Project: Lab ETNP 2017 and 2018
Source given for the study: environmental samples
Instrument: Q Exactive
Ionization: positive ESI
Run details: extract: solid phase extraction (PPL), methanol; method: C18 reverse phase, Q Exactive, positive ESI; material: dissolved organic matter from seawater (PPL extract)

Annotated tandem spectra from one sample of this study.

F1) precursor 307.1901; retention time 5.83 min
dominant (33-100%): 307.1900 [C18H27O4+ precursor] | intermediate (8-33%): 289.1798 [C18H25O3+ (H2O lost)],289.1431,261.1471,271.1700 [C18H23O2+ (2 H2O lost)],145.1010 [C11H13+ (C7H14O4 lost)],151.0755 [C9H11O2+ (C9H16O2 lost)],107.0855 [C8H11+],119.0853 [C9H11+ (C9H16O4 lost)],111.0803 [C7H11O+ (C11H16O3 lost)]
ID: The ion is C18H27O4+. Estimated probability 1.00.

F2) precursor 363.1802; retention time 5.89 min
dominant (33-100%): 363.1789 [C20H27O6+ precursor],345.1693 [C20H25O5+ (H2O lost)] | intermediate (8-33%): 327.1630,299.1640 [C19H23O3+ (CH2O2 + H2O lost)],181.0858 [C10H13O3+ (C10H14O3 lost)],145.1012 [C11H13+],281.1534 [C19H21O2+ (CH6O4 lost)],301.1790 [C19H25O3+ (CH2O3 lost)],105.0696 [C8H9+],303.1585 [C18H23O4+ (C2H4O2 lost)]
ID: Likely formula C20H26O6 ([M+H]+, ion C20H27O6+). Estimated probability 0.92.

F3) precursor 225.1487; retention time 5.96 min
dominant (33-100%): 207.1381 [C13H19O2+ (H2O lost)],141.0910 [C8H13O2+ (C5H8O lost)],85.0285 [C4H5O2+ (C9H16O lost)],123.1168 [C9H15+ (C4H6O3 lost)] | intermediate (8-33%): 225.1486 [C13H21O3+ precursor],149.0962 [C10H13O+ (C3H8O2 lost)],121.1012 [C9H13+ (C4H8O3 lost)],123.0805 [C8H11O+ (C5H10O2 lost)],109.0648 [C7H9O+ (C6H12O2 lost)],169.0862 [C9H13O3+ (C4H8 lost)]
ID: The ion is C13H21O3+. Estimated probability 1.00.

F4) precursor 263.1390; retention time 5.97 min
dominant (33-100%): 124.0757 [C7H10NO+ (C7H9NO2 lost)],263.1396 [C14H19N2O3+ precursor] | intermediate (8-33%): 152.0707 [C8H10NO2+ (C6H9NO lost)],96.0808 [C6H10N+ (C8H9NO3 lost)],235.1441 [C13H19N2O2+ (CO lost)],245.1286 [C14H17N2O2+ (H2O lost)] | minor (0-8%): 79.0544 [C6H7+ (C8H12N2O3 lost)],82.0654,245.1541,81.0699
ID: Ion formula probably C14H19N2O3+. Estimated probability 0.80.

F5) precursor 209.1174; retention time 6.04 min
dominant (33-100%): 209.1170 [C12H17O3+ precursor],163.1118 [C11H15O+ (CH2O2 lost)],149.0961 [C10H13O+ (C2H4O2 lost)] | intermediate (8-33%): 191.1065 [C12H15O2+ (H2O lost)],167.1067 [C10H15O2+ (C2H2O lost)],191.1428,107.0855 [C8H11+ (C4H6O3 lost)],121.1009 [C9H13+ (C3H4O3 lost)],145.1012 [C11H13+ (CH2O2 + H2O lost)],93.0697 [C7H9+ (C5H8O3 lost)]
ID: The ion is C12H17O3+. Estimated probability 1.00.

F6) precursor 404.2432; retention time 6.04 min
dominant (33-100%): 404.2427 [C23H34NO5+ precursor],344.2220 [C21H30NO3+ (C2H4O2 lost)] | intermediate (8-33%): 135.0804 [C9H11O+] | minor (0-8%): 95.0853,121.0648,105.0699,109.0646,138.0912,231.1017,326.2115
ID: The ion is C23H34NO5+. Estimated probability 1.00.

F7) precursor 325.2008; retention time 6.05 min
dominant (33-100%): 99.0440 [C5H7O2+],307.1898 [C18H27O4+ (H2O lost)],137.0961 [C9H13O+ (C9H16O4 lost)] | intermediate (8-33%): 155.1067 [C9H15O2+ (C9H14O3 lost)],179.1066 [C11H15O2+ (C7H14O3 lost)],289.1797 [C18H25O3+ (2 H2O lost)],161.0961 [C11H13O+ (C7H16O4 lost)],133.1012 [C10H13+ (C8H16O5 lost)],325.1985 [C18H29O5+ precursor],121.0649 [C8H9O+]
ID: The ion is C18H29O5+. Estimated probability 0.97.

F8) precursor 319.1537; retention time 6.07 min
dominant (33-100%): 319.1530 [C18H23O5+ precursor] | intermediate (8-33%): 301.1427 [C18H21O4+ (H2O lost)],301.1794,263.0915 [C14H15O5+ (C4H8 lost)],273.1483 [C17H21O3+ (CH2O2 lost)],255.1377 [C17H19O2+ (CH2O2 + H2O lost)],283.1689,171.1171 [C13H15+ (C5H8O5 lost)],213.1272 [C15H17O+ (C3H6O4 lost)],157.1013 [C12H13+ (C6H10O5 lost)]
ID: The ion is C18H23O5+. Estimated probability 1.00.

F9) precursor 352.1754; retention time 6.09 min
dominant (33-100%): 335.1485 [C18H23O6+ (NH3 lost)],317.1384 [C18H21O5+ (H2O + NH3 lost)],289.1432 [C17H21O4+ (CH5NO2 lost)],352.1785 [C18H26NO6+ precursor],317.1749 | intermediate (8-33%): 299.1640,271.1330 [C17H19O3+ (CH7NO3 lost)],335.1843,243.1376 [C16H19O2+ (C2H7NO4 lost)],299.1279 [C18H19O4+ (2 H2O + NH3 lost)]
ID: The ion is C18H26NO6+. Estimated probability 1.00.

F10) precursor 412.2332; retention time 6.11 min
dominant (33-100%): 83.0493 [C5H7O+],270.1696 [C14H24NO4+ (C7H10O3 lost)],115.0753 [C6H11O2+],165.0910 [C10H13O2+],252.1587 [C14H22NO3+ (C7H12O4 lost)],143.0703 [C7H11O3+],377.1577 | intermediate (8-33%): 95.0493 [C6H7O+],395.1670,230.1383 [C11H20NO4+ (C10H14O3 lost)]
ID: Ion formula probably C21H34NO7+. Estimated probability 0.75.

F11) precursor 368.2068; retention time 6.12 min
dominant (33-100%): 333.1694 [C19H25O5+ (H2O + NH3 lost)],287.1635 [C18H23O3+ (CH7NO3 lost)],351.1809 [C19H27O6+ (NH3 lost)],351.1429,315.1583 [C19H23O4+ (2 H2O + NH3 lost)],305.1738 [C18H25O4+ (CH5NO2 lost)],333.1321 | intermediate (8-33%): 269.1530 [C18H21O2+ (CH9NO4 lost)],241.1588 [C17H21O+ (C2H9NO5 lost)],305.1372
ID: Likely formula C19H26O6 ([M+NH4]+, ion C19H30NO6+). Estimated probability 0.97.

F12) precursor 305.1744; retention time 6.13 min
dominant (33-100%): 305.1743 [C18H25O4+ precursor],287.1639 [C18H23O3+ (H2O lost)],121.1011 [C9H13+ (C9H12O4 lost)] | intermediate (8-33%): 139.1119 [C9H15O+ (C9H10O3 lost)],245.1551,269.1537 [C18H21O2+ (2 H2O lost)],221.1171 [C13H17O3+ (C5H8O lost)],119.0854 [C9H11+ (C9H14O4 lost)],167.1060 [C10H15O2+ (C8H10O2 lost)],157.1010 [C12H13+ (C6H12O4 lost)]
ID: Ion formula probably C18H25O4+. Estimated probability 0.76.

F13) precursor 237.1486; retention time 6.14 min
dominant (33-100%): 237.1484 [C14H21O3+ precursor] | intermediate (8-33%): 159.1169 [C12H15+ (C2H6O3 lost)],181.0861 [C10H13O3+ (C4H8 lost)],219.1381 [C14H19O2+ (H2O lost)],163.0754 [C10H11O2+ (C4H10O lost)],177.1276 [C12H17O+ (C2H4O2 lost)] | minor (0-8%): 135.0805 [C9H11O+ (C5H10O2 lost)],121.0647 [C8H9O+ (C6H12O2 lost)],137.0598 [C8H9O2+ (C6H12O lost)],109.0648 [C7H9O+ (C7H12O2 lost)]
ID: Likely formula C14H20O3 ([M+H]+, ion C14H21O3+). Estimated probability 0.90.

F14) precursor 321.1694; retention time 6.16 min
dominant (33-100%): 321.1688 [C18H25O5+ precursor],303.1592 [C18H23O4+ (H2O lost)] | intermediate (8-33%): 257.1537 [C17H21O2+ (CH2O2 + H2O lost)],285.1486 [C18H21O3+ (2 H2O lost)],275.1639 [C17H23O3+ (CH2O2 lost)],157.1011 [C12H13+ (C6H12O5 lost)],243.1388 [C16H19O2+ (C2H6O3 lost)],109.0648 [C7H9O+],215.1433 [C15H19O+ (C3H6O4 lost)],261.1483 [C16H21O3+ (C2H4O2 lost)]
ID: The ion is C18H25O5+. Estimated probability 1.00.

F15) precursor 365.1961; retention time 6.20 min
dominant (33-100%): 365.1957 [C20H29O6+ precursor],347.1859 [C20H27O5+ (H2O lost)] | intermediate (8-33%): 347.1479,329.1746 [C20H25O4+ (2 H2O lost)],301.1789 [C19H25O3+ (CH2O2 + H2O lost)],301.1432 [C18H21O4+ (C2H8O2 lost)],119.0856 [C9H11+],105.0698 [C8H9+],329.1381,171.1167 [C13H15+ (C7H14O6 lost)]
ID: Likely formula C20H28O6 ([M+H]+, ion C20H29O6+). Estimated probability 0.92.

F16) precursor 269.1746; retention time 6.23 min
dominant (33-100%): 211.1328 [C12H19O3+ (C3H6O lost)],251.1638 [C15H23O3+ (H2O lost)],269.1747 [C15H25O4+ precursor] | intermediate (8-33%): 193.1226 [C12H17O2+ (C3H8O2 lost)],233.1530 [C15H21O2+ (2 H2O lost)],97.0647 [C6H9O+ (C9H16O3 lost)],107.0856 [C8H11+ (C7H14O4 lost)],153.0911 [C9H13O2+ (C6H12O2 lost)],149.0961 [C10H13O+ (C5H12O3 lost)],121.1013 [C9H13+ (C6H12O4 lost)]
ID: The ion is C15H25O4+. Estimated probability 1.00.

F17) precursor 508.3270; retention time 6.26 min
dominant (33-100%): 508.3271 [C28H46NO7+ precursor],110.0965 [C7H12N+],490.3164 [C28H44NO6+ (H2O lost)] | intermediate (8-33%): 472.3058 [C28H42NO5+ (2 H2O lost)],434.3264 [C26H44NO4+ (C2H2O3 lost)] | minor (0-8%): 416.3154 [C26H42NO3+ (C2H4O4 lost)],93.0700 [C7H9+],81.0702,454.2957,109.0648
ID: The ion is C28H46NO7+. Estimated probability 1.00.

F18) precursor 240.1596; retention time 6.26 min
dominant (33-100%): 240.1596 [C13H22NO3+ precursor] | intermediate (8-33%): 222.1488 [C13H20NO2+ (H2O lost)],194.1539 [C12H20NO+ (CH2O2 lost)] | minor (0-8%): 196.1695 [C12H22NO+ (CO2 lost)],212.1645 [C12H22NO2+ (CO lost)],124.1121 [C8H14N+ (C5H8O3 lost)],204.1385 [C13H18NO+ (2 H2O lost)],176.1440 [C12H18N+ (CH2O2 + H2O lost)],98.0964 [C6H12N+ (C7H10O3 lost)],100.0756 [C5H10NO+ (C8H12O2 lost)]
ID: The ion is C13H22NO3+. Estimated probability 1.00.

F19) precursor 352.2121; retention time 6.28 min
dominant (33-100%): 317.1747 [C19H25O4+ (H2O + NH3 lost)],335.1484,299.1639 [C19H23O3+ (2 H2O + NH3 lost)],317.1382,335.1860 [C19H27O5+ (NH3 lost)] | intermediate (8-33%): 289.1433 [C17H21O4+ (C2H9NO lost)],334.1705,299.1277,271.1685 [C18H23O2+ (CH7NO3 lost)],352.2137 [C19H30NO5+ precursor]
ID: Likely formula C19H26O5 ([M+NH4]+, ion C19H30NO5+). Estimated probability 0.96.

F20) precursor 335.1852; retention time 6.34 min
dominant (33-100%): 335.1838 [C19H27O5+ precursor],317.1747 [C19H25O4+ (H2O lost)],247.1305,299.1640 [C19H23O3+ (2 H2O lost)],317.1378 | intermediate (8-33%): 271.1687 [C18H23O2+ (CH2O2 + H2O lost)],119.0855 [C9H11+],83.0493 [C5H7O+],171.1167 [C13H15+ (C6H12O5 lost)],93.0699 [C7H9+]
ID: The ion is C19H27O5+. Estimated probability 0.98.

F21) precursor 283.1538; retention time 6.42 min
dominant (33-100%): 225.1121 [C12H17O4+ (C3H6O lost)],265.1427 [C15H21O4+ (H2O lost)],97.0648 [C6H9O+ (C9H14O4 lost)],207.1016 [C12H15O3+ (C3H8O2 lost)] | intermediate (8-33%): 283.1515 [C15H23O5+ precursor],167.0705 [C9H11O3+ (C6H12O2 lost)],121.0648 [C8H9O+ (C7H14O4 lost)],179.1067 [C11H15O2+ (C4H8O3 lost)],99.0804 [C6H11O+ (C9H12O4 lost)],247.1324 [C15H19O3+ (2 H2O lost)]
ID: Likely formula C15H22O5 ([M+H]+, ion C15H23O5+). Estimated probability 0.95.

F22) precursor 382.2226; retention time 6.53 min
dominant (33-100%): 347.1855 [C20H27O5+ (H2O + NH3 lost)] | intermediate (8-33%): 221.1538 [C14H21O2+ (C6H11NO4 lost)],347.1479,365.1575,329.1747 [C20H25O4+ (2 H2O + NH3 lost)],159.1171 [C12H15+],287.1639 [C18H23O3+ (C2H9NO3 lost)],245.1537 [C16H21O2+ (C4H11NO4 lost)],301.1428 [C18H21O4+ (C2H11NO2 lost)],365.1963 [C20H29O6+ (NH3 lost)]
ID: Likely formula C20H28O6 ([M+NH4]+, ion C20H32NO6+). Estimated probability 0.98.

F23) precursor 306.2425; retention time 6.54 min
dominant (33-100%): 306.2422 [C19H32NO2+ precursor] | intermediate (8-33%): 163.1481 [C12H19+ (C7H13NO2 lost)],109.1012 [C8H13+ (C11H19NO2 lost)],95.0855 [C7H11+],102.0550 [C4H8NO2+] | minor (0-8%): 170.1176 [C9H16NO2+ (C10H16 lost)],81.0700 [C6H9+],107.0855 [C8H11+ (C11H21NO2 lost)],123.1167 [C9H15+ (C10H17NO2 lost)],264.2321 [C17H30NO+ (C2H2O lost)]
ID: The ion is C19H32NO2+. Estimated probability 0.99.

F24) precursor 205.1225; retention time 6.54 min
dominant (33-100%): 149.0597 [C9H9O2+ (C4H8 lost)],205.1222 [C13H17O2+ precursor] | intermediate (8-33%): 159.1170 [C12H15+ (CH2O2 lost)],145.1012 [C11H13+ (C2H4O2 lost)],121.0647 [C8H9O+ (C5H8O lost)],119.0856 [C9H11+ (C4H6O2 lost)],163.1110 [C11H15O+ (C2H2O lost)],105.0699 [C8H9+ (C5H8O2 lost)] | minor (0-8%): 107.0856 [C8H11+ (C5H6O2 lost)],163.0751 [C10H11O2+ (C3H6 lost)]
ID: The ion is C13H17O2+. Estimated probability 1.00.

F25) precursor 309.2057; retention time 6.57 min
dominant (33-100%): 111.0805 [C7H11O+ (C11H18O3 lost)],155.1067 [C9H15O2+ (C9H14O2 lost)],309.2051 [C18H29O4+ precursor],291.1948 [C18H27O3+ (H2O lost)],137.0961 [C9H13O+ (C9H16O3 lost)],113.0961 [C7H13O+ (C11H16O3 lost)] | intermediate (8-33%): 95.0856 [C7H11+],97.0649 [C6H9O+],215.1431 [C15H19O+ (C3H10O3 lost)],139.0754 [C8H11O2+ (C10H18O2 lost)]
ID: The ion is C18H29O4+. Estimated probability 0.99.

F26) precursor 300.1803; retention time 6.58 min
dominant (33-100%): 155.1067 [C9H15O2+ (C6H11NO3 lost)],283.1537 [C15H23O5+ (NH3 lost)] | intermediate (8-33%): 113.0961 [C7H13O+ (C8H13NO4 lost)],223.1329 [C13H19O3+ (C2H7NO2 lost)],265.1433 [C15H21O4+ (H2O + NH3 lost)],225.1122 [C12H17O4+ (C3H9NO lost)],181.0860 [C10H13O3+ (C5H13NO2 lost)],97.0648 [C6H9O+] | minor (0-8%): 95.0855 [C7H11+],207.1014 [C12H15O3+ (C3H11NO2 lost)]
ID: Likely formula C15H22O5 ([M+NH4]+, ion C15H26NO5+). Estimated probability 0.99.

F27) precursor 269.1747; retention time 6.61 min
dominant (33-100%): 111.0441 [C6H7O2+ (C9H18O2 lost)],135.1168 [C10H15+ (C5H10O4 lost)],209.1173 [C12H17O3+ (C3H8O lost)],123.1168 [C9H15+ (C6H10O4 lost)],181.1223 [C11H17O2+ (C4H8O2 lost)] | intermediate (8-33%): 251.1641 [C15H23O3+ (H2O lost)],121.1012 [C9H13+ (C6H12O4 lost)],173.0959 [C12H13O+ (C3H12O3 lost)],93.0701 [C7H9+ (C8H16O4 lost)],191.1064 [C12H15O2+ (C3H10O2 lost)]
ID: The ion is C15H25O4+. Estimated probability 1.00.

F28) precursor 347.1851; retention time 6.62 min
dominant (33-100%): 347.1839 [C20H27O5+ precursor] | intermediate (8-33%): 329.1743 [C20H25O4+ (H2O lost)],283.1696 [C19H23O2+ (CH2O2 + H2O lost)],301.1798 [C19H25O3+ (CH2O2 lost)],311.1641 [C20H23O3+ (2 H2O lost)],95.0490 [C6H7O+],121.0648 [C8H9O+],107.0857 [C8H11+],133.1006 [C10H13+],105.0697 [C8H9+]
ID: The ion is C20H27O5+. Estimated probability 1.00.

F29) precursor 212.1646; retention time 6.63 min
dominant (33-100%): 212.1647 [C12H22NO2+ precursor],166.1592 [C11H20N+ (CH2O2 lost)],149.1325 [C11H17+ (CH5NO2 lost)],154.1228 [C9H16NO+ (C3H6O lost)] | intermediate (8-33%): 93.0700 [C7H9+ (C5H13NO2 lost)],81.0700 [C6H9+ (C6H13NO2 lost)],83.0856 [C6H11+ (C6H11NO2 lost)],159.1171 [C12H15+ (2 H2O + NH3 lost)],167.1433 [C11H19O+ (CH3NO lost)],107.0858 [C8H11+ (C4H11NO2 lost)]
ID: The ion is C12H22NO2+. Estimated probability 1.00.

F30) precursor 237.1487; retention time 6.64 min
dominant (33-100%): 237.1486 [C14H21O3+ precursor] | intermediate (8-33%): 159.1169 [C12H15+ (C2H6O3 lost)],181.0860 [C10H13O3+ (C4H8 lost)],219.1382 [C14H19O2+ (H2O lost)],177.1274 [C12H17O+ (C2H4O2 lost)] | minor (0-8%): 163.0754 [C10H11O2+ (C4H10O lost)],135.0804 [C9H11O+ (C5H10O2 lost)],137.0596 [C8H9O2+ (C6H12O lost)],121.0648 [C8H9O+ (C6H12O2 lost)],139.0755 [C8H11O2+ (C6H10O lost)]
ID: Likely formula C14H20O3 ([M+H]+, ion C14H21O3+). Estimated probability 0.90.
